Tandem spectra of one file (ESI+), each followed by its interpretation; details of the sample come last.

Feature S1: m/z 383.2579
# above 15% of base peak
67.055 [C5H7+] 91.055 [C7H7+] 93.070 [C7H9+] 95.086 [C7H11+] 105.070 [C8H9+] 107.086 [C8H11+] 119.086 [C9H11+] 121.101 [C9H13+] 123.081 [C8H11O+] 145.101 [C11H13+] 151.075 [C9H11O2+] 157.102 [C12H13+] 221.154 [C14H21O2+] 383.257 [C25H35O3+ (precursor)]
Interpretation: C25H35O3+; most likely C25H34O3 as [M+H]+. No structure assigned. Likely class: Prenol lipids. Confidence 0.74. Energy setting: 27.5.
Candidates for C25H34O3 [M+H]+, with the chance of each: 5,6-epoxy-3-hydroxy-5,6-dihydro-12'-apo-beta-caroten-12'-al, CC(C=O)=CC=CC=C(C)C=CC=C(C)C=CC12OC1(C)CC(O)CC2(C)C, p=0.25 | CC(C=O)=CC=CC=C(C)C=CC=C(C)C=C=C1C(C)(C)CC(O)CC1(C)O, p=0.04 | CC(C=CC=C(C)C=CC1=C(C)C(=O)C(O)CC1(C)C)=CC=CC=C(C)CO (in silico), p=0.03 | other, p=0.68

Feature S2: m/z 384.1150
# above 15% of base peak
136.062 [C5H6N5+ protonated adenine] 162.078 [C7H8N5+] 192.052 252.073 [C9H10N5O4+ from *n1cnc2c(NC(CC(=O)O)C(=O)O)ncnc21] 384.115 [C14H18N5O8+ (precursor)]
# below 15%
57.034 148.062 [C6H6N5+] 163.039 188.057 [C8H6N5O+] 206.068 [C8H8N5O2+] 234.062 [C9H8N5O3+] 253.075
Interpretation: Putatively S-N6-succinyladenosine (C14H17N5O8, [M+H]+): C1(O)C(CO)OC(n2cnc3c(NC(CC(=O)O)C(=O)O)ncnc32)C1O. (Nucleosides, nucleotides, and analogues / Purine nucleosides). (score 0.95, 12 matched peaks). Energy setting: 27.5.

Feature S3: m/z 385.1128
# above 15% of base peak
105.070 [C8H9+] 115.054 [C9H7+] 133.065 [C9H9O+] 161.060 [C10H9O2+] 167.070 [C9H11O3+] 193.086 [C11H13O3+] 251.091 [C13H15O5+] 253.076
# below 15%
103.055 [C8H7+] 123.044 [C7H7O2+] 145.065 [C10H9O+] 163.039 [C9H7O3+] 207.066 [C11H11O4+] 261.076 [C14H13O5+]
Interpretation: C17H21O10+; most likely C17H20O10 as [M+H]+. No structure assigned. Confidence 0.93. Energy setting: 27.5.

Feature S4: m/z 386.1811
# above 15% of base peak
160.112 [C11H14N+] 178.123 [C11H16NO+] 224.128 [C12H18NO3+]
# below 15%
69.034 [C4H5O+] 85.029 [C4H5O2+] 91.055 [C7H7+] 97.029 [C5H5O2+] 103.055 [C8H7+] 105.070 [C8H9+] 118.065 [C8H8N+] 120.081 [C8H10N+] 127.039 163.039 [C9H7O3+] 206.117 [C12H16NO2+]
Interpretation: C18H28NO8+; most likely C18H27NO8 as [M+H]+. No structure assigned. Likely class: Carboxylic acids and derivatives. Confidence 0.99. Energy setting: 27.5.
Candidates for C18H27NO8 [M+H]+, with the chance of each: CC(CNC(Cc1ccccc1)C(=O)O)OC1OC(CO)C(O)C(O)C1O (in silico), p=0.21 | other, p=0.79

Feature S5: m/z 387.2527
# above 15% of base peak
67.055 [C5H7+] 79.055 [C6H7+] 81.071 [C6H9+] 91.055 [C7H7+] 93.070 [C7H9+] 95.086 [C7H11+] 105.070 [C8H9+] 117.070 [C9H9+] 119.086 [C9H11+] 131.086 [C10H11+] 143.086 [C11H11+] 163.063 369.242 [C24H33O3+ (loss of H2O)] 387.253 [C24H35O4+ (precursor)]
Interpretation: The ion is C24H35O4+. Confidence 1.00. Energy setting: 27.5.

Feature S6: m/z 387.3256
# above 15% of base peak
67.055 [C5H7+] 81.071 [C6H9+] 93.070 [C7H9+] 95.086 [C7H11+] 105.070 [C8H9+] 107.086 [C8H11+] 109.102 [C8H13+] 119.086 [C9H11+] 121.101 [C9H13+] 123.117 [C9H15+] 135.117 [C10H15+] 147.117 [C11H15+] 149.133 [C11H17+] 167.143 [C11H19O+]
Interpretation: The ion is C26H43O2+. Confidence 0.99. Energy setting: 27.5.

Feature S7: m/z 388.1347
# above 15% of base peak
81.045 [C4H5N2+] 122.071 [C6H8N3+] 140.082 [C6H10N3O+] 344.145 [C14H22N3O7+ (loss of CO2)] 388.135 [C15H22N3O9+ (precursor)]
# below 15%
54.035 69.034 85.029 97.029 302.135
Interpretation: C15H22N3O9+; most likely C15H21N3O9 as [M+H]+. No structure assigned. Likely class: Organooxygen compounds. Confidence 0.96. Energy setting: 27.5.

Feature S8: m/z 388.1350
# above 15% of base peak
81.045 [C4H5N2+] 122.072 [C6H8N3+] 140.082 [C6H10N3O+] 344.145 [C14H22N3O7+ (loss of CO2)] 388.135 [C15H22N3O9+ (precursor)]
# below 15%
54.035 69.034 85.029 302.135
Interpretation: C15H22N3O9+; most likely C15H21N3O9 as [M+H]+. No structure assigned. Likely class: Organooxygen compounds. Confidence 0.96. Energy setting: 27.5.

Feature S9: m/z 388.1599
# above 15% of base peak
105.070 [C8H9+]
# below 15%
69.034 79.055 [C6H7+] 85.029 [C4H5O2+] 87.008 97.029 [C5H5O2+] 103.055 105.019 [C3H5O4+] 106.074 109.029 127.039 [C6H7O3+] 145.050 [C6H9O4+] 231.050
Interpretation: C17H26NO9+; most likely C17H22O9 as [M+NH4]+. No structure assigned. Confidence 0.97. Energy setting: 27.5.
Candidates for C17H22O9 [M+NH4]+, with the chance of each: CC(OC1OC(COC(=O)CC(=O)O)C(O)C(O)C1O)c1ccccc1 (in silico), p=0.19 | O=C(O)CC(=O)OCC1OC(OCCc2ccccc2)C(O)C(O)C1O (in silico), p=0.03 | other, p=0.78

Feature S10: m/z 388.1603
# above 15% of base peak
69.034 [C4H5O+] 81.034 [C5H5O+] 85.029 [C4H5O2+] 87.008 [C3H3O3+] 97.029 [C5H5O2+] 105.019 [C3H5O4+] 109.029 [C6H5O2+] 127.039 [C6H7O3+] 145.050 [C6H9O4+] 159.029 [C6H7O5+] 231.050 [C9H11O7+]
# below 15%
57.034 [C3H5O+] 99.045 [C5H7O2+] 105.070 [C8H9+]
Interpretation: C17H26NO9+; most likely C17H22O9 as [M+NH4]+. No structure assigned. Likely class: Organooxygen compounds. Confidence 0.99. Energy setting: 27.5.
Candidates for C17H22O9 [M+NH4]+, with the chance of each: O=C(O)CC(=O)OCC1OC(OCCc2ccccc2)C(O)C(O)C1O (in silico), p=0.15 | other, p=0.85

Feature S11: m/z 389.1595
# above 15% of base peak
55.019 [C3H3O+] 103.055 [C8H7+] 123.044 [C7H7O2+] 131.049 [C9H7O+] 137.060 [C8H9O2+] 167.070 [C9H11O3+] 177.055 [C10H9O3+] 181.050 [C9H9O4+] 209.081 [C11H13O4+] 389.160 [C21H25O7+ (precursor)]
# below 15%
149.060 [C9H9O2+] 151.039 [C8H7O3+] 175.076 [C11H11O2+] 189.091 [C12H13O2+]
Interpretation: The ion is C21H25O7+. Likely class: Furanoid lignans. Confidence 1.00. Energy setting: 27.5.

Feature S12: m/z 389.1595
# above 15% of base peak
123.044 [C7H7O2+] 139.039 [C7H7O3+] 147.044 [C9H7O2+] 151.039 [C8H7O3+] 165.055 [C9H9O3+] 173.060 [C11H9O2+] 177.055 [C10H9O3+] 193.086 [C11H13O3+] 219.102 [C13H15O3+] 345.133 [C19H21O6+ (loss of C2H4O)]
# below 15%
161.060 [C10H9O2+] 329.102 [C18H17O6+ (loss of C3H8O)] 371.149 [C21H23O6+ (loss of H2O)] 389.160 [C21H25O7+ (precursor)]
Interpretation: The ion is C21H25O7+. Confidence 0.98. Energy setting: 27.5.

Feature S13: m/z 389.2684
# above 15% of base peak
67.055 [C5H7+] 79.055 [C6H7+] 81.071 [C6H9+] 91.055 [C7H7+] 93.071 [C7H9+] 105.070 [C8H9+] 119.086 [C9H11+] 131.086 [C10H11+] 371.258 [C24H35O3+ (loss of H2O)] 389.269 [C24H37O4+ (precursor)]
# below 15%
117.070 [C9H9+] 133.101 [C10H13+] 145.101 [C11H13+] 353.248 [C24H33O2+ (loss of 2 H2O)]
Interpretation: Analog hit: Prostaglandin A1 | CCCCCC(O)C=CC1C=CC(=O)C1CCCCCCC(=O)O | [M+H-H2O]+ | delta +70.0419 | +C4H6O. Ion formula C24H37O4+. The formula is firmer than the structure. Energy setting: 27.5.

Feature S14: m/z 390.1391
# above 15% of base peak
107.050 [C7H7O+] 124.076 153.055 [C8H9O3+]
# below 15%
69.034 79.055 [C6H7+] 81.034 85.029 [C4H5O2+] 87.008 95.050 96.081 97.029 105.019 [C3H5O4+] 109.029 [C6H5O2+] 127.039 [C6H7O3+]
Interpretation: The ion is C16H24NO10+. Confidence 0.99. Energy setting: 27.5.

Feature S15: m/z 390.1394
# above 15% of base peak
96.081 [C6H10N+] 124.076 [C7H10NO+]
# below 15%
79.055 [C6H7+] 80.050 81.058 81.071 [C6H9+] 106.066
Interpretation: The ion is C16H24NO10+. Confidence 0.95. Energy setting: 27.5.

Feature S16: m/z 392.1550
# above 15% of base peak
153.055 [C8H9O3+] 195.065 [C10H11O4+] 213.076 [C10H13O5+]
# below 15%
55.019 69.034 85.029 [C4H5O2+] 97.029 [C5H5O2+] 163.039
Interpretation: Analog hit: 3-[4-methoxy-2-[(2S,3R,4S,5S,6R)-3,4,5-trihydroxy-6-(hydroxymethyl)oxan-2-yl]oxyphenyl]propanoic acid | COc1ccc(CCC(=O)O)c(OC2OC(CO)C(O)C(O)C2O)c1 | [M+NH4]+ | delta +15.9949 | +O. Likely C16H22O10, observed as [M+NH4]+. Most simply an extra oxygen (hydroxylated or oxidized form), position undetermined. The link is tentative. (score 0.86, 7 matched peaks). Energy setting: 27.5.

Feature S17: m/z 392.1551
# above 15% of base peak
153.055 [C8H9O3+] 195.065 [C10H11O4+] 213.076 [C10H13O5+]
# below 15%
55.019 69.034 69.891 69.896 85.029 [C4H5O2+] 97.029 [C5H5O2+]
Interpretation: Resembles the [M+NH4]+ spectrum of 3-[4-methoxy-2-[(2S,3R,4S,5S,6R)-3,4,5-trihydroxy-6-(hydroxymethyl)oxan-2-yl]oxyphenyl]propanoic acid (COc1ccc(CCC(=O)O)c(OC2OC(CO)C(O)C(O)C2O)c1, m/z 376.1602); the precursor differs by +O. Likely C16H22O10, observed as [M+NH4]+. Suggests an extra oxygen (hydroxylated or oxidized form). The formula is firmer than the structure. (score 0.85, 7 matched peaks). Energy setting: 27.5.

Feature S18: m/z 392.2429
# above 15% of base peak
55.055 [C4H7+] 148.076 [C9H10NO+] 162.091 [C10H12NO+] 202.123 [C13H16NO+] 222.149 [C13H20NO2+] 356.222 [C22H30NO3+ (loss of 2 H2O)] 374.233 [C22H32NO4+ (loss of H2O)] 392.245 [C22H34NO5+ (precursor)]
# below 15%
83.086 [C6H11+] 87.045 [C4H7O2+] 94.066 [C6H8N+] 97.102 [C7H13+] 180.102 [C10H14NO2+] 332.185 [C19H26NO4+ (loss of C3H8O)]
Interpretation: The ion is C22H34NO5+. Confidence 1.00. Energy setting: 27.5.

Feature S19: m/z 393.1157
# above 15% of base peak
349.126 [C16H22NaO7+ (loss of CO2)] 393.116 [C17H22NaO9+ (precursor)]
# below 15%
55.055 81.071 [C6H9+] 85.029 93.071 [C7H9+] 95.086 [C7H11+] 105.070 [C8H9+] 107.086 109.102 145.123 [C8H17O2+] 271.043 307.116 [C14H20NaO6+ (loss of C3H2O3)] 350.130
Interpretation: C17H22NaO9+; most likely C17H22O9 as [M+Na]+. No structure assigned. Confidence 0.92. Energy setting: 27.5.
Candidates for C17H22O9 [M+Na]+, with the chance of each: O=C(O)CC(=O)OCC1OC(OCCc2ccccc2)C(O)C(O)C1O (in silico), p=0.21 | other, p=0.79

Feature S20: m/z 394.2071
# above 15% of base peak
69.034 [C4H5O+] 69.071 [C5H9+] 81.034 [C5H5O+] 85.029 [C4H5O2+] 87.008 [C3H3O3+] 97.029 [C5H5O2+] 99.045 [C5H7O2+] 105.019 [C3H5O4+] 109.029 [C6H5O2+] 111.117 [C8H15+] 127.039 [C6H7O3+] 145.050 [C6H9O4+] 162.078 323.148
Interpretation: C17H32NO9+; most likely C17H28O9 as [M+NH4]+. No structure assigned. Confidence 0.95. Energy setting: 27.5.
Candidates for C17H28O9 [M+NH4]+, with the chance of each: C=CCCCCCCOC1OC(COC(=O)CC(=O)O)C(O)C(O)C1O (in silico), p=0.14 | other, p=0.86

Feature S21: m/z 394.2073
# above 15% of base peak
69.034 [C4H5O+] 69.071 [C5H9+] 81.034 [C5H5O+] 85.029 [C4H5O2+] 87.008 [C3H3O3+] 97.029 [C5H5O2+] 105.019 [C3H5O4+] 109.029 [C6H5O2+] 127.039 [C6H7O3+] 145.050 [C6H9O4+] 231.050
# below 15%
55.055 [C4H7+] 99.045 [C5H7O2+] 159.029 [C6H7O5+]
Interpretation: C17H32NO9+; most likely C17H28O9 as [M+NH4]+. No structure assigned. Confidence 0.99. Energy setting: 27.5.
Candidates for C17H28O9 [M+NH4]+, with the chance of each: C=CCCCCCCOC1OC(COC(=O)CC(=O)O)C(O)C(O)C1O (in silico), p=0.14 | other, p=0.86

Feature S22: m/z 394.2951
# above 15% of base peak
394.295 [C23H40NO4+ (precursor)]
# below 15%
69.071 [C5H9+] 70.066 [C4H8N+] 81.071 [C6H9+] 87.045 [C4H7O2+] 93.070 [C7H9+] 95.086 [C7H11+] 98.061 [C5H8NO+] 107.086 [C8H11+] 119.086 [C9H11+] 161.132 [C12H17+] 162.128 [C11H16N+] 248.165 [C15H22NO2+] 264.196 [C16H26NO2+]
Interpretation: Best ion formula, uncertain: C23H40NO4+. Confidence 0.78. Energy setting: 27.5.

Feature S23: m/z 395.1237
# above 15% of base peak
130.065 [C9H8N+] 137.060 [C8H9O2+] 231.076 [C12H11N2O3+] 250.087 [C16H12NO2+] 276.102 [C18H14NO2+] 277.097 [C17H13N2O2+] 278.081 [C17H12NO3+] 279.089 [C17H13NO3+•] 303.113 [C19H15N2O2+ (loss of C2H4O4)] 321.123 [C19H17N2O3+ (loss of C2H2O3)] 349.118 [C20H17N2O4+ (loss of CH2O2)] 350.102 367.129 [C20H19N2O5+ (loss of CO)] 377.114 [C21H17N2O5+ (loss of H2O)]
Interpretation: C21H19N2O6+; most likely C21H18N2O6 as [M+H]+. No structure assigned. Confidence 0.82. Energy setting: 27.5.

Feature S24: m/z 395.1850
# above 15% of base peak
227.070 [C14H11O3+] 255.065 [C15H11O4+] 257.081 [C15H13O4+]
# below 15%
67.055 93.070 107.086 109.101 [C8H13+] 123.044 147.044 199.076 [C13H11O2+] 256.069 269.081 295.096 395.184 [C24H27O5+ (precursor)]
Interpretation: Best ion formula, uncertain: C24H27O5+. Likely class: 2-arylbenzofuran flavonoids. Confidence 0.84. Energy setting: 27.5.

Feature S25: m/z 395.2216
# above 15% of base peak
271.096 [C16H15O4+]
# below 15%
81.071 91.055 123.044 137.060 [C8H9O2+] 149.060 [C9H9O2+] 165.070 211.075 213.054 225.090 228.079 272.100 395.223 [C25H31O4+ (precursor)]
Interpretation: C25H31O4+; most likely C25H30O4 as [M+H]+. No structure assigned. Confidence 0.92. Energy setting: 27.5.

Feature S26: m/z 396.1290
# above 15% of base peak
120.081 [C8H10N+] 131.049 [C9H7O+] 148.076 [C9H10NO+] 163.039 [C9H7O3+] 176.071 [C10H10NO2+] 178.087 [C10H12NO2+] 187.039 [C11H7O3+] 204.066 [C11H10NO3+] 222.076 [C11H12NO4+] 396.129 [C18H22NO9+ (precursor)]
# below 15%
83.050 [C5H7O+] 107.050 [C7H7O+] 135.044 [C8H7O2+] 162.055 [C9H8NO2+]
Interpretation: The ion is C18H22NO9+. Likely class: Organooxygen compounds. Confidence 0.97. Energy setting: 27.5.

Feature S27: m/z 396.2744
# above 15% of base peak
87.045 [C4H7O2+] 352.248 [C20H34NO4+ (loss of C2H4O)] 396.274 [C22H38NO5+ (precursor)]
# below 15%
80.050 81.070 95.086 122.097 166.086 [C9H12NO2+] 194.117 208.133 248.201 266.211 [C16H28NO2+] 322.200 353.251
Interpretation: The ion is C22H38NO5+. Confidence 0.96. Energy setting: 27.5.

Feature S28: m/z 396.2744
# above 15% of base peak
69.034 [C4H5O+] 86.061 [C4H8NO+]
# below 15%
67.055 [C5H7+] 79.055 81.070 91.055 93.070 95.086 104.071 109.101 121.065 275.201 327.134 396.275 [C22H38NO5+ (precursor)]
Interpretation: The ion is C22H38NO5+. Confidence 1.00. Energy setting: 27.5.

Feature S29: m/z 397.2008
# above 15% of base peak
123.044 [C7H7O2+] 257.081 [C15H13O4+]
# below 15%
67.055 [C5H7+] 69.071 [C5H9+] 81.071 [C6H9+] 91.055 [C7H7+] 93.070 [C7H9+] 95.049 [C6H7O+] 107.050 [C7H7O+] 107.086 [C8H11+] 109.101 [C8H13+] 135.117 [C10H15+] 147.044 [C9H7O2+] 239.070 [C15H11O3+]
Interpretation: The ion is C24H29O5+. Confidence 0.98. Energy setting: 27.5.

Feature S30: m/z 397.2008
# above 15% of base peak
257.081 [C15H13O4+]
# below 15%
67.055 69.071 [C5H9+] 81.071 [C6H9+] 93.070 123.044 [C7H7O2+] 137.023 [C7H5O3+] 147.044 [C9H7O2+] 161.060 173.060 211.076 239.070 [C15H11O3+] 295.097 379.190
Interpretation: The ion is C24H29O5+. Confidence 0.98. Energy setting: 27.5.

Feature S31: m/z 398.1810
# above 15% of base peak
147.044 [C9H7O2+] 236.128 [C13H18NO3+]
# below 15%
55.055 69.034 72.082 [C4H10N+] 85.029 90.092 [C4H12NO+] 91.055 [C7H7+] 97.029 119.049 [C8H7O+] 124.076 131.967 148.048 163.039
Interpretation: C19H28NO8+; most likely C19H27NO8 as [M+H]+. No structure assigned. Confidence 0.97. Energy setting: 27.5.

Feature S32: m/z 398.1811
# above 15% of base peak
119.049 [C8H7O+] 147.044 [C9H7O2+]
# below 15%
72.082 [C4H10N+] 91.055 [C7H7+] 188.071 236.092
Interpretation: The ion is C19H28NO8+. Confidence 0.99. Energy setting: 27.5.

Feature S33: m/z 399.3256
# above 15% of base peak
81.071 [C6H9+] 93.070 [C7H9+] 95.086 [C7H11+] 105.070 [C8H9+] 107.086 [C8H11+] 109.102 [C8H13+] 119.086 [C9H11+] 121.101 [C9H13+] 133.101 [C10H13+] 135.117 [C10H15+] 147.117 [C11H15+] 149.133 [C11H17+] 191.180 [C14H23+] 203.180 [C15H23+]
Interpretation: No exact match. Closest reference: Obeticholic acid, CCC1C(O)C2C3CCC(C(C)CCC(=O)O)C3(C)CCC2C2(C)CCC(O)CC12 ([M+H-2H2O]+ 385.3101), shifted by +14.0157 (+CH2). Ion formula C27H43O2+. Probably one more CH2 (methylated form or homolog); the site is not known. Energy setting: 27.5.

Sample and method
Study organism: Artocarpus heterophyllus
Acquired on: Q Exactive
Dataset: Reference metabolome of Artocarpus heterophyllus, several tissues, redundant spectra removed
